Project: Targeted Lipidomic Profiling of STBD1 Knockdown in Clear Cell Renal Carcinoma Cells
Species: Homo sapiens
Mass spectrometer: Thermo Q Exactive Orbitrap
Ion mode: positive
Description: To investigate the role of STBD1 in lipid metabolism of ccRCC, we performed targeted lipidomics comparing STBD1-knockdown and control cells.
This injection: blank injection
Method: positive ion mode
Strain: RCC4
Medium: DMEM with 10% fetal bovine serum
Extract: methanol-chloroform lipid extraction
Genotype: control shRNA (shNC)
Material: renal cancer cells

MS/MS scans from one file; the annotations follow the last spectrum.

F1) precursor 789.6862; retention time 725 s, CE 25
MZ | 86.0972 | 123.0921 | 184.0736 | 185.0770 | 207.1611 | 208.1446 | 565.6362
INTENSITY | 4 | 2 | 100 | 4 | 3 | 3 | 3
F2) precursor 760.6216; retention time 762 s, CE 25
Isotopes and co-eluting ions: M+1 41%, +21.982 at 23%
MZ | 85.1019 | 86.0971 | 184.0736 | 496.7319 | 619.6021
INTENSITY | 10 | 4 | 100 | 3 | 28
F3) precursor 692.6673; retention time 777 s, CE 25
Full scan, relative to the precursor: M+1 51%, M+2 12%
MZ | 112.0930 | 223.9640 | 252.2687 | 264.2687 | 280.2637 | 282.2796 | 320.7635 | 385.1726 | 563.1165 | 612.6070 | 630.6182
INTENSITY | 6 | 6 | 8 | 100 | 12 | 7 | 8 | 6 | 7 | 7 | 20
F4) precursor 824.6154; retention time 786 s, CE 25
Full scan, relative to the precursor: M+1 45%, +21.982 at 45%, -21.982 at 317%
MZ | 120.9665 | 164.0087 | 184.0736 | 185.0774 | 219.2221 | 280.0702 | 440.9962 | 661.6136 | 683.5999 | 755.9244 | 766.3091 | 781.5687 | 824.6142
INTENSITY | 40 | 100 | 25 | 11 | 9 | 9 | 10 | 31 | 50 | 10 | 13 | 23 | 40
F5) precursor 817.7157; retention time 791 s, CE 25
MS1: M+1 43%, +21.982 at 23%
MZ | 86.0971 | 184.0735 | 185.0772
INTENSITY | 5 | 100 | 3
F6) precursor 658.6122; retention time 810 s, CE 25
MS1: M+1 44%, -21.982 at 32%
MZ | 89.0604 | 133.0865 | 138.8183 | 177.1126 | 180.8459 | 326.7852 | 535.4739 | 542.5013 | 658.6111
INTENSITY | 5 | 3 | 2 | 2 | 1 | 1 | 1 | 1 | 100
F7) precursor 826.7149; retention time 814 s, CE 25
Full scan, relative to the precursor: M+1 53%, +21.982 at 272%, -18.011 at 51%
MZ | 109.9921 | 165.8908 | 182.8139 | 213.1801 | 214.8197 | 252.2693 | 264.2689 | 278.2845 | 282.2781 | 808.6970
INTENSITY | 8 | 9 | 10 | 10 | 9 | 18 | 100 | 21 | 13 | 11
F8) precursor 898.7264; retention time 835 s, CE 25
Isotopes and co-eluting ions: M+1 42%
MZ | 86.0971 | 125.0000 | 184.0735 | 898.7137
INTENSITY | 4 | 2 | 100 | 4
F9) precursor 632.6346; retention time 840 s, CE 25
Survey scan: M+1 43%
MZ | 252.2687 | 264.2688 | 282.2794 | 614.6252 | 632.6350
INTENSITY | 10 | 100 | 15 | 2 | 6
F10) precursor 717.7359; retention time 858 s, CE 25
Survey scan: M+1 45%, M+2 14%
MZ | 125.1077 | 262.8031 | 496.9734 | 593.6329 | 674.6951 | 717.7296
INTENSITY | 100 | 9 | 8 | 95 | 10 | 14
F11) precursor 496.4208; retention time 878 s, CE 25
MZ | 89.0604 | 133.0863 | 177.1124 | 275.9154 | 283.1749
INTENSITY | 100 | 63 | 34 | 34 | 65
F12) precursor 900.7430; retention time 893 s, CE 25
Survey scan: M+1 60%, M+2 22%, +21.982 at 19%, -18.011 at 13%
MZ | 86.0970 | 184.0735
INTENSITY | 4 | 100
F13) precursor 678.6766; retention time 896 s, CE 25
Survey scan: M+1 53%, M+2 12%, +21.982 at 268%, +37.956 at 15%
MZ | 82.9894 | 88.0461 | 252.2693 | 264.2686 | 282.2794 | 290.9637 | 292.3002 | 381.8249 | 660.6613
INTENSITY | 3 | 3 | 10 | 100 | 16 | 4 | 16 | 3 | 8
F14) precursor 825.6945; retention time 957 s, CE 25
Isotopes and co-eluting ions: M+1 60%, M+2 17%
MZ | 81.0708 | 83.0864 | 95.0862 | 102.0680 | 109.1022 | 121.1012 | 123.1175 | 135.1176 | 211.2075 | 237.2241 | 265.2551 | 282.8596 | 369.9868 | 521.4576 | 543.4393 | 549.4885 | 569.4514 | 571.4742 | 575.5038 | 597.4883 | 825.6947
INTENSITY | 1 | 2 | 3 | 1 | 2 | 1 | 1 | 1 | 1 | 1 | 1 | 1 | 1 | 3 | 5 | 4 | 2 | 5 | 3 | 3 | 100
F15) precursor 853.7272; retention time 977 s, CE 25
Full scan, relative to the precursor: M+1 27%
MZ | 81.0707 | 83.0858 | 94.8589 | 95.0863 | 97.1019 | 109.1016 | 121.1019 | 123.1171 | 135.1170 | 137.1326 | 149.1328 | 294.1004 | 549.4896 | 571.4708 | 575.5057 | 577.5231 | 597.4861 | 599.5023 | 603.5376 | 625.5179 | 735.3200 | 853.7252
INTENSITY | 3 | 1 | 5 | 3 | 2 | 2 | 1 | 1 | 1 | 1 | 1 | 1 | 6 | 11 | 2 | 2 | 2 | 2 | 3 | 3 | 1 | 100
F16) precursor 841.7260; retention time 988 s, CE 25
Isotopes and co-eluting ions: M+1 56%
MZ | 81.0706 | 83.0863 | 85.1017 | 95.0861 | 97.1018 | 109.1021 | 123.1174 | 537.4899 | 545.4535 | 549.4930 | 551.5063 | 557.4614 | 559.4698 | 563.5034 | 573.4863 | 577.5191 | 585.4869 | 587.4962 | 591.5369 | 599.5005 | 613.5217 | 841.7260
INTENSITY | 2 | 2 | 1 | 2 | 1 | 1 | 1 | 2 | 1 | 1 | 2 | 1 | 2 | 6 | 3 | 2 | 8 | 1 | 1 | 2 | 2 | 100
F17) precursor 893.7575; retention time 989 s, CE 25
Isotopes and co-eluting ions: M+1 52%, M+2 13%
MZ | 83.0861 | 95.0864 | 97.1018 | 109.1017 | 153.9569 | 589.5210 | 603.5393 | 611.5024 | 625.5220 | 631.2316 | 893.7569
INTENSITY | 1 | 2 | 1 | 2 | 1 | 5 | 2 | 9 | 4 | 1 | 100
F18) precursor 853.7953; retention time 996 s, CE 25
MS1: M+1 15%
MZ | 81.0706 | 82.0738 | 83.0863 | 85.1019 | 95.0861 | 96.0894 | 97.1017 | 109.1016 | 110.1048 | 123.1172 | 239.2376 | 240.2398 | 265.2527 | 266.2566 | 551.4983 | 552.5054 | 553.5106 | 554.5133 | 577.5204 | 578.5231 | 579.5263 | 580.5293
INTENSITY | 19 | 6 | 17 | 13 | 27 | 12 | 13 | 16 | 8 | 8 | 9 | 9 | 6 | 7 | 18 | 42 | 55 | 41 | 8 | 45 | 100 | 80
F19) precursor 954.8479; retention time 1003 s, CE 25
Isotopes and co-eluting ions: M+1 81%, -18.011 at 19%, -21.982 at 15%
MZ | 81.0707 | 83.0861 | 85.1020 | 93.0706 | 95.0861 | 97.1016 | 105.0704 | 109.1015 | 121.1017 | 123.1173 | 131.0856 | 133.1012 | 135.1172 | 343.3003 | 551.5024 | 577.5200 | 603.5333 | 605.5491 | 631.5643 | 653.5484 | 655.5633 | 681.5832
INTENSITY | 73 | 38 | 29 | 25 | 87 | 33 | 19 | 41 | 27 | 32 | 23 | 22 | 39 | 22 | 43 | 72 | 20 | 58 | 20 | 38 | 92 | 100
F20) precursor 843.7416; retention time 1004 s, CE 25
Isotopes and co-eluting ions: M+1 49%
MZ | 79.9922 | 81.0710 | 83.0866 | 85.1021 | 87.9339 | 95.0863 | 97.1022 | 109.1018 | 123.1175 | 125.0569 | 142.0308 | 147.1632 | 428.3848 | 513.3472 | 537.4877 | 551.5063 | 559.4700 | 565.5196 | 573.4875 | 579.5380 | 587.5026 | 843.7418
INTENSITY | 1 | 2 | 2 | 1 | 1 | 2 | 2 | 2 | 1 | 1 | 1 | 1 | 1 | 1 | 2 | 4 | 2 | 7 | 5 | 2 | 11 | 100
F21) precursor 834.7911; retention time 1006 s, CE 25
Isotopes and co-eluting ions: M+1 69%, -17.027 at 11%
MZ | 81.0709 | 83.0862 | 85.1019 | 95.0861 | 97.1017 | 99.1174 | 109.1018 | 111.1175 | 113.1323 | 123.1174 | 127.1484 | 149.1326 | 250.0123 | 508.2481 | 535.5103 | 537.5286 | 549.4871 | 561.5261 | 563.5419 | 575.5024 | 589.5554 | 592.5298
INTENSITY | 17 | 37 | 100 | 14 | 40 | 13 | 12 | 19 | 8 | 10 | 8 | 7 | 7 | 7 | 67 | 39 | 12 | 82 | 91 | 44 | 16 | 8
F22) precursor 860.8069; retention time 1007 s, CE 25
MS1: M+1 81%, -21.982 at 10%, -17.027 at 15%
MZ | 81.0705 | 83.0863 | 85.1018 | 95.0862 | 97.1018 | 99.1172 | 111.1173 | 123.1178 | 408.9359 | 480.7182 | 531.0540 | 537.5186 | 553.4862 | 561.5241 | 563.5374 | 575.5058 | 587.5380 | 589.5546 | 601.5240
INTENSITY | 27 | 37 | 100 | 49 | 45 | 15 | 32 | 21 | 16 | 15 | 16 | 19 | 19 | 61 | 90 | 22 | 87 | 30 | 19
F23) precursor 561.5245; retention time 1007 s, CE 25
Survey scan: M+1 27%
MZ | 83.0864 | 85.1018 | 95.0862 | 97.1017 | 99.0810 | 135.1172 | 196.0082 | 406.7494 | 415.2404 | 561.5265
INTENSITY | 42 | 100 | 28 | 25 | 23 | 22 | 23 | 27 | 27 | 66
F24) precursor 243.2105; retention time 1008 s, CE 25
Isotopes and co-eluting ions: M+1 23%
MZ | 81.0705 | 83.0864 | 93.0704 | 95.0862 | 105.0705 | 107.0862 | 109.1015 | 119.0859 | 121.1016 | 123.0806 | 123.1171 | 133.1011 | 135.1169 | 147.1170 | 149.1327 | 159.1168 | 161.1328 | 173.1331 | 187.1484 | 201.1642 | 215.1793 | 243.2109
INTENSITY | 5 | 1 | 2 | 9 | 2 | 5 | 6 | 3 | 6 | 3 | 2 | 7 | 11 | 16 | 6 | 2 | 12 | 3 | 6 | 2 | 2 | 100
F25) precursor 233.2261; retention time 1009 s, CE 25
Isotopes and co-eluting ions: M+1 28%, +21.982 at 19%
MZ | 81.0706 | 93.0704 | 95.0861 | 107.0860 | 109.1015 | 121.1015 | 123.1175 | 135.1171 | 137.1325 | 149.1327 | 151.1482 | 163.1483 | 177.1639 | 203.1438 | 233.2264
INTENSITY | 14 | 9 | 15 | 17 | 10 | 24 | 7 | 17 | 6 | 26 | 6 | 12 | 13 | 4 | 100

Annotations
F1 (789.6862): C45H94N2O6P+; most likely C45H93N2O6P as [M+H]+. No structure assigned. Likely class: Sphingolipids.
F2 (760.6216): Composition C43H87NO7P+; not identified further. Likely class: Glycerophospholipids.
F3 (692.6673): No annotation.
F4 (824.6154): Composition C45H88NNaO8P+; not identified further. Likely class: Glycerophospholipids.
F5 (817.7157): Assigned ions: 184.0735 C5H15NO4P+, 86.0971 C5H12N+. sphingomyelin; SM 42:0;O2; C47H97N2O6P; [M+H]+.
F6 (658.6122): [M+Na]+ of Cer 41:1;O2, C41H81NO3. This ion alone may not settle the call.
F7 (826.7149): Fragments are those of a hexosylceramide. Mass fits HexCer 18:1;O2/25:0, C49H95NO8, as [M+H]+.
F8 (898.7264): [M+H]+ of PC 44:2, C52H100NO8P (rule-based lipid annotation).
F9 (632.6346): ceramide; Cer 18:1;O2/24:0; C42H83NO3; [M+H-H2O]+.
F10 (717.7359): No confident match or formula.
F11 (496.4208): C26H58NO7+; most likely C26H54O7 as [M+NH4]+. No structure assigned. Likely class: Organooxygen compounds.
Structure candidates for C26H54O7 [M+NH4]+, most likely first: 3,6,9,12,15,18-Hexaoxadotriacontan-1-ol, CCCCCCCCCCCCCCOCCOCCOCCOCCOCCOCCO: 0.30; CCCCCCCCCCCCC(C)OCCOCCOCCOCCOCCOCCO (in silico): 0.07; not listed: 0.63
F12 (900.7430): Lipid: PC 44:1 (C52H102NO8P, [M+H]+). Sum composition; the individual chains are not resolved.
F13 (678.6766): Head-group and chain ions give ceramide: Cer 18:1;O2/26:0, C44H87NO3, [M+H]+.
F14 (825.6945): Peaks explained: 597.4883 C37H66NaO4+, 575.5038 C35H68NaO4+, 543.4393 C33H60NaO4+, 109.1022 C8H13+, 95.0862 C7H11+, 83.0864 C6H11+. C51H94NaO6+; most likely C51H94O6 as [M+Na]+. No structure assigned. Likely class: Glycerolipids.
F15 (853.7272): C53H98NaO6+; most likely C53H98O6 as [M+Na]+. No structure assigned. Likely class: Glycerolipids.
F16 (841.7260): Assigned ions: 585.4869 C36H66NaO4+, 563.5034 C34H68NaO4+. C52H98NaO6+; most likely C52H98O6 as [M+Na]+. No structure assigned. Likely class: Glycerolipids.
F17 (893.7575): C56H102NaO6+; most likely C56H102O6 as [M+Na]+. No structure assigned. Likely class: Glycerolipids.
F18 (853.7953): Composition C52H105N2O6+; not identified further. This ion alone may not settle the call.
F19 (954.8479): C61H112NO6+; most likely C61H108O6 as [M+NH4]+. No structure assigned. Likely class: Glycerolipids.
F20 (843.7416): C52H100NaO6+; most likely C52H100O6 as [M+Na]+. No structure assigned. Likely class: Glycerolipids.
F21 (834.7911): C53H104NO5+; most likely C53H100O5 as [M+NH4]+. No structure assigned. Likely class: Glycerolipids.
F22 (860.8069): Assigned ions: 111.1173 C8H15+, 97.1018 C7H13+, 95.0862 C7H11+, 85.1018 C6H13+, 83.0863 C6H11+, 81.0705 C6H9+. Best ion formula, uncertain: C55H106NO5+.
F23 (561.5245): Composition C37H69O3+; not identified further. This ion alone may not settle the call.
F24 (243.2105): Composition C18H27+; not identified further.
F25 (233.2261): Composition C17H29+; not identified further.
